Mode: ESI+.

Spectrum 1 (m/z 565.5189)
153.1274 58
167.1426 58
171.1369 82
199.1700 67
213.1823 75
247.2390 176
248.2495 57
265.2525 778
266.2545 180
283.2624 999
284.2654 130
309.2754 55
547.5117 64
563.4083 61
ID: Ion formula C36H69O4+; adduct and structure open. RT 7.8 min.
Assigned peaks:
  547.5117: C36H67O3+ loss of H2O
  283.2624: C18H35O2+
  265.2525: C18H33O+
  199.1700: C12H23O2+
  171.1369: C10H19O2+
  167.1426: C11H19O+
  153.1274: C10H17O+

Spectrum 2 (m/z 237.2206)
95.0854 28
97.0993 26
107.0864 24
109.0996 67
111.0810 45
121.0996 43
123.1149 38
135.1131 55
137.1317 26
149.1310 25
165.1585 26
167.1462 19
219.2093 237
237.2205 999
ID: Ion formula C16H29O+; adduct and structure open. RT 7.2 min.
Assigned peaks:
  237.2205: precursor
  219.2093: C16H27+ loss of H2O
  149.1310: C11H17+ loss of C5H12O
  137.1317: C10H17+
  121.0996: C9H13+
  111.0810: C7H11O+
  107.0864: C8H11+
  95.0854: C7H11+

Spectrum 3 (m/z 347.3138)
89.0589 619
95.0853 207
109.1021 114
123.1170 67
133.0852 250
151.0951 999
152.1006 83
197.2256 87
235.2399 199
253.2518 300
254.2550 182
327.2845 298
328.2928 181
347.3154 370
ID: Likely formula C20H42O4 ([M+H]+, ion C20H43O4+). Class: Organooxygen compounds. RT 7.4 min.
Candidates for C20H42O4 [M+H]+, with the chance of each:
  2-[2-(2-tetradecoxyethoxy)ethoxy]ethanol, CCCCCCCCCCCCCCOCCOCCOCCO 0.59
  none of these 0.41
Assigned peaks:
  347.3154: precursor
  253.2518: C17H33O+ loss of C3H10O3
  235.2399: C17H31+
  197.2256: C14H29+
  151.0951: C6H15O4+
  123.1170: C9H15+
  109.1021: C8H13+
  95.0853: C7H11+

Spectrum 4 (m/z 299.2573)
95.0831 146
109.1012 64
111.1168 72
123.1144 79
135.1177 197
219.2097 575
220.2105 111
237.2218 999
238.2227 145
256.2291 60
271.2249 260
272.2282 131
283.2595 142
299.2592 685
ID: Ion formula C18H35O3+; adduct and structure open. RT 7.3 min.
Assigned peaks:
  299.2592: precursor
  271.2249: C16H31O3+ loss of C2H4
  237.2218: C16H29O+ loss of C2H6O2
  219.2097: C16H27+ loss of C2H8O3
  135.1177: C10H15+
  111.1168: C8H15+
  109.1012: C8H13+

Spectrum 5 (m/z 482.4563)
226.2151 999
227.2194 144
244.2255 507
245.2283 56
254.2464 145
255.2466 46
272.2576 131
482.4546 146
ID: Likely formula C30H59NO3 ([M+H]+, ion C30H60NO3+). Class: Fatty Acyls. RT 9.7 min.
Candidates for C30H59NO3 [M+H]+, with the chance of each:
  CCCCCCCCCCCCCCCC(=O)OCCNC(=O)CCCCCCCCCCC (in silico) 0.16
  none of these 0.84
Assigned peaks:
  482.4546: precursor
  272.2576: C16H34NO2+
  254.2464: C16H32NO+
  244.2255: C14H30NO2+
  226.2151: C14H28NO+

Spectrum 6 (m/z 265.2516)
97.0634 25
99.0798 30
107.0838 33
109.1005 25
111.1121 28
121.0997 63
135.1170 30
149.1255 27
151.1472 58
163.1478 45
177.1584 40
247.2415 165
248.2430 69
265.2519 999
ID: Ion formula C18H33O+; adduct and structure open. Possibly formed in the source. RT 7.8 min.
Assigned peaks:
  265.2519: precursor
  247.2415: C18H31+ loss of H2O
  163.1478: C12H19+
  151.1472: C11H19+
  135.1170: C10H15+
  121.0997: C9H13+
  109.1005: C8H13+
  99.0798: C6H11O+
  97.0634: C6H9O+

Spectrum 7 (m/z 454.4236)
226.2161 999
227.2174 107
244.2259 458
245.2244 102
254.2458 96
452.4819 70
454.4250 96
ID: Likely formula C28H55NO3 ([M+H]+, ion C28H56NO3+). Class: Fatty Acyls. RT 9.1 min.
Candidates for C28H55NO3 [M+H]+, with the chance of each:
  CCCCCCCCCCCCCC(=O)OCCNC(=O)CCCCCCCCCCC (in silico) 0.16
  N-dodecanoyl-N-(2-hydroxyethyl)tetradecanamide, CCCCCCCCCCCCCC(=O)N(CCO)C(=O)CCCCCCCCCCC 0.04
  none of these 0.80
Assigned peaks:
  454.4250: precursor
  254.2458: C16H32NO+
  245.2244: C18H29+
  244.2259: C14H30NO2+
  226.2161: C14H28NO+

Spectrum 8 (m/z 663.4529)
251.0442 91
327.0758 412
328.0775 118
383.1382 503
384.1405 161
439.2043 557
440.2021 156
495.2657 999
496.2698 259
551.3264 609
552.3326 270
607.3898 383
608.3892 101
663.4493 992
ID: Putatively Tris(2,4-di-tert-butylphenyl)phosphate (C42H63O4P, [M+H]+): CC(C)(C)c1ccc(OP(=O)(Oc2ccc(C(C)(C)C)cc2C(C)(C)C)Oc2ccc(C(C)(C)C)cc2C(C)(C)C)c(C(C)(C)C)c1 Regioisomers cannot be ruled out by MS2. Compound class: Organic acids and derivatives > Organic phosphoric acids and derivatives. RT 9.2 min.
Assigned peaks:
  663.4493: precursor
  607.3898: C38H56O4P+ loss of C4H8
  551.3264: C34H48O4P+
  495.2657: C30H40O4P+
  439.2043: C26H32O4P+
  383.1382: C22H24O4P+
  327.0758: C18H16O4P+

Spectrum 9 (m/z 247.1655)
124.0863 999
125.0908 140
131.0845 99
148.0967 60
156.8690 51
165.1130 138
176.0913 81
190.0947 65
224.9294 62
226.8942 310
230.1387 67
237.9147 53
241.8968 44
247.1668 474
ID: Ion formula C12H19N6+; adduct and structure open. RT 10.0 min.
Assigned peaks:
  247.1668: precursor
  230.1387: C12H16N5+ loss of NH3
  165.1130: C8H13N4+ loss of C4H6N2
  124.0863: C6H10N3+

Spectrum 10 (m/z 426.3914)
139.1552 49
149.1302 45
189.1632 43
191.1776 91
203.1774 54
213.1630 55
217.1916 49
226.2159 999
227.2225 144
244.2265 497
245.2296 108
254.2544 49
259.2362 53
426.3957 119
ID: Likely formula C26H51NO3 ([M+H]+, ion C26H52NO3+). Class: Fatty Acyls. RT 8.7 min.
Candidates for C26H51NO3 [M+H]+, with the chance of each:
  2-(dodecanoylamino)ethyl dodecanoate, CCCCCCCCCCCC(=O)NCCOC(=O)CCCCCCCCCCC 0.14
  CCCCCCCCCCCC(=O)N(CCO)C(=O)CCCCCCCCCCC (in silico) 0.08
  none of these 0.78
Assigned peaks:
  426.3957: precursor
  244.2265: C14H30NO2+
  226.2159: C14H28NO+
  213.1630: C16H21+
  191.1776: C14H23+
  189.1632: C14H21+

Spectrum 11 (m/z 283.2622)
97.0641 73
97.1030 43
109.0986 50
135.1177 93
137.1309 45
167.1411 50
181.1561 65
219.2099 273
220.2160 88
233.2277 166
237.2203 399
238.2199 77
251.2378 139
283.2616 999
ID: Ion formula C18H35O2+; adduct and structure open. Class: Fatty Acyls. RT 8.4 min.
Assigned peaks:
  283.2616: precursor
  251.2378: C17H31O+ loss of CH4O
  237.2203: C16H29O+ loss of C2H6O
  233.2277: C17H29+ loss of CH6O2
  219.2099: C16H27+ loss of C2H8O2
  135.1177: C10H15+
  97.0641: C6H9O+

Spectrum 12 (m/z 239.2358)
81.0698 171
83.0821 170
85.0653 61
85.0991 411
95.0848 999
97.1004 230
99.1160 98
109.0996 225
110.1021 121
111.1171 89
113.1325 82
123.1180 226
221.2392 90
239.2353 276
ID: Ion formula C16H31O+; adduct and structure open. Class: Fatty Acyls. RT 7.6 min.
Assigned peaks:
  239.2353: precursor
  123.1180: C9H15+
  113.1325: C8H17+
  111.1171: C8H15+
  99.1160: C7H15+
  97.1004: C7H13+
  95.0848: C7H11+
  85.0653: C5H9O+
  81.0698: C6H9+

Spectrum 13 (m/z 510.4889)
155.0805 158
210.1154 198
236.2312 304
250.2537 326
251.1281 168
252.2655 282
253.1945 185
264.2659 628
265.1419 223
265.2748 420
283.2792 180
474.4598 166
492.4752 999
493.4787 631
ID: ceramide; Cer 32:1;O2; C32H63NO3; [M+H]+. RT 9.4 min.
Assigned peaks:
  492.4752: C32H62NO2+ loss of H2O
  250.2537: C17H32N+

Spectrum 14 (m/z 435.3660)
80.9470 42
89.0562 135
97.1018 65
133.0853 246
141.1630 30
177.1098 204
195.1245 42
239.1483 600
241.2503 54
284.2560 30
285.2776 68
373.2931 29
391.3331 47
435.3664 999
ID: Likely formula C24H50O6 ([M+H]+, ion C24H51O6+). Class: Organooxygen compounds. RT 7.4 min.
Candidates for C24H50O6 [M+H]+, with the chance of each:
  CCCCCCCCCCCCCCOCCOCCOCCOCCOCCO 0.47
  none of these 0.53
Assigned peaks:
  435.3664: precursor
  373.2931: C21H41O5+ loss of C3H10O
  285.2776: C18H37O2+
  241.2503: C16H33O+
  239.1483: C10H23O6+
  141.1630: C10H21+
  97.1018: C7H13+

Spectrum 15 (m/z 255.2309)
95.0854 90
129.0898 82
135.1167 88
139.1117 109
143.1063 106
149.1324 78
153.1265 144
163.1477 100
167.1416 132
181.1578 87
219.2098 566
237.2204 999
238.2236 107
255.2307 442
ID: Ion formula C16H31O2+; adduct and structure open. RT 7.2 min.
Assigned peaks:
  255.2307: precursor
  237.2204: C16H29O+ loss of H2O
  219.2098: C16H27+ loss of 2 H2O
  181.1578: C12H21O+ loss of C4H10O
  167.1416: C11H19O+ loss of C5H12O
  153.1265: C10H17O+
  143.1063: C8H15O2+
  139.1117: C9H15O+
  135.1167: C10H15+
  129.0898: C7H13O2+
  95.0854: C7H11+

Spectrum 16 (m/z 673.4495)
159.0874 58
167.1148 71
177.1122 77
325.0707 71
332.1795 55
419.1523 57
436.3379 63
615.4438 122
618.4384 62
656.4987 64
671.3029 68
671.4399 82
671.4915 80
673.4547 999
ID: No confident match or formula. RT 8.1 min.

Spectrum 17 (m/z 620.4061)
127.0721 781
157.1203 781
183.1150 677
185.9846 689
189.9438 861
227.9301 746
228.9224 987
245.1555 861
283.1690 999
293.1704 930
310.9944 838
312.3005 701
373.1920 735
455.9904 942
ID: No annotation. RT 8.3 min.

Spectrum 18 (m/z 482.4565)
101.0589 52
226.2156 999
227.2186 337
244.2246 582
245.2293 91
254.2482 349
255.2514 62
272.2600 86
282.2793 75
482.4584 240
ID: Likely formula C30H59NO3 ([M+H]+, ion C30H60NO3+). Class: Fatty Acyls. RT 9.6 min.
Candidates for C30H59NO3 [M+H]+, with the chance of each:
  CCCCCCCCCCCCCCCC(=O)OCCNC(=O)CCCCCCCCCCC (in silico) 0.16
  none of these 0.84
Assigned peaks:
  482.4584: precursor
  282.2793: C18H36NO+
  272.2600: C16H34NO2+
  254.2482: C16H32NO+
  226.2156: C14H28NO+
  101.0589: C5H9O2+

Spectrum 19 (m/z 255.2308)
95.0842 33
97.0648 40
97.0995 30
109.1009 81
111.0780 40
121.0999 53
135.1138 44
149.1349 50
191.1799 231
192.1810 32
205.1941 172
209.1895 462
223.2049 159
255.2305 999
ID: Ion formula C16H31O2+; adduct and structure open. Class: Fatty Acyls. RT 7.8 min.
Assigned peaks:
  255.2305: precursor
  223.2049: C15H27O+ loss of CH4O
  209.1895: C14H25O+ loss of C2H6O
  205.1941: C15H25+ loss of CH6O2
  191.1799: C14H23+ loss of C2H8O2
  121.0999: C9H13+
  109.1009: C8H13+
  97.0648: C6H9O+
  95.0842: C7H11+

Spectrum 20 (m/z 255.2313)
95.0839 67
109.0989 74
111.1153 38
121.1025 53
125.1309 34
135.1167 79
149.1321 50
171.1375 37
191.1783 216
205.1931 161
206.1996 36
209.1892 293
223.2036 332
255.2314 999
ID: Ion formula C16H31O2+; adduct and structure open. Class: Fatty Acyls. RT 7.9 min.
Assigned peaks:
  255.2314: precursor
  223.2036: C15H27O+ loss of CH4O
  209.1892: C14H25O+ loss of C2H6O
  205.1931: C15H25+ loss of CH6O2
  191.1783: C14H23+ loss of C2H8O2
  171.1375: C10H19O2+ loss of C6H12
  135.1167: C10H15+
  125.1309: C9H17+
  111.1153: C8H15+

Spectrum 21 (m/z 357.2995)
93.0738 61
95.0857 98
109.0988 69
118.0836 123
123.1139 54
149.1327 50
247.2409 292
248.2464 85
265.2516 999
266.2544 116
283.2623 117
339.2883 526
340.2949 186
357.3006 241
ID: Likely formula C21H40O4 ([M+H]+, ion C21H41O4+). Class: Glycerolipids. RT 7.4 min.
Assigned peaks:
  357.3006: precursor
  339.2883: C21H39O3+ loss of H2O
  283.2623: C18H35O2+ loss of C3H6O2
  265.2516: C18H33O+ loss of C3H8O3
  247.2409: C18H31+
  149.1327: C11H17+
  95.0857: C7H11+

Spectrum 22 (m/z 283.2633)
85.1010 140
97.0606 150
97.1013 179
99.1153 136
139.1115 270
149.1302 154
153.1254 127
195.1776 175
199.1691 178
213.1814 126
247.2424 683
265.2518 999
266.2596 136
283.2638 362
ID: Ion formula C18H35O2+; adduct and structure open. RT 7.7 min.
Assigned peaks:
  283.2638: precursor
  265.2518: C18H33O+ loss of H2O
  247.2424: C18H31+ loss of 2 H2O
  199.1691: C12H23O2+ loss of C6H12
  139.1115: C9H15O+
  97.1013: C7H13+
  85.1010: C6H13+

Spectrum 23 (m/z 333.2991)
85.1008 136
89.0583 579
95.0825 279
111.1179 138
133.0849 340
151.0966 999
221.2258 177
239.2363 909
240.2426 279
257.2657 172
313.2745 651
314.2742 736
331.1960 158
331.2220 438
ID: Likely formula C19H40O4 ([M+H]+, ion C19H41O4+). Class: Organooxygen compounds. RT 7.1 min.
Candidates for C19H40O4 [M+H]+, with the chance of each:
  2-[2-(2-tridecoxyethoxy)ethoxy]ethanol, CCCCCCCCCCCCCOCCOCCOCCO 0.41
  2-[2-[2-(11-methyldodecoxy)ethoxy]ethoxy]ethanol, CC(C)CCCCCCCCCCOCCOCCOCCO 0.10
  none of these 0.49
Assigned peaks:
  239.2363: C16H31O+ loss of C3H10O3
  221.2258: C16H29+
  151.0966: C6H15O4+
  111.1179: C8H15+
  85.1008: C6H13+

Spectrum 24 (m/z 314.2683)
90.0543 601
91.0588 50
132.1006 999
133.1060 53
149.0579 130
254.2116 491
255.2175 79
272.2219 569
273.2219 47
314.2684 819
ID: Likely formula C18H35NO3 ([M+H]+, ion C18H36NO3+). Class: Carboxylic acids and derivatives. RT 7.0 min.
Candidates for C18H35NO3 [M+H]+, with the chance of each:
  propan-2-yl 2-[dodecanoyl(methyl)amino]acetate, CCCCCCCCCCCC(=O)N(C)CC(=O)OC(C)C 0.16
  none of these 0.84
Assigned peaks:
  314.2684: precursor
  272.2219: C15H30NO3+ loss of C3H6
  254.2116: C15H28NO2+ loss of C3H8O
  132.1006: C6H14NO2+
  90.0543: C3H8NO2+

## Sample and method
Organism: Homo sapiens
Mass spectrometer: maXis
Preparation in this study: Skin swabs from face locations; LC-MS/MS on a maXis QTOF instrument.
Sample metadata: time: day 1, 0 hours after first use; material: facial skin swab; treatment: Colgate facial cleanser
Dataset: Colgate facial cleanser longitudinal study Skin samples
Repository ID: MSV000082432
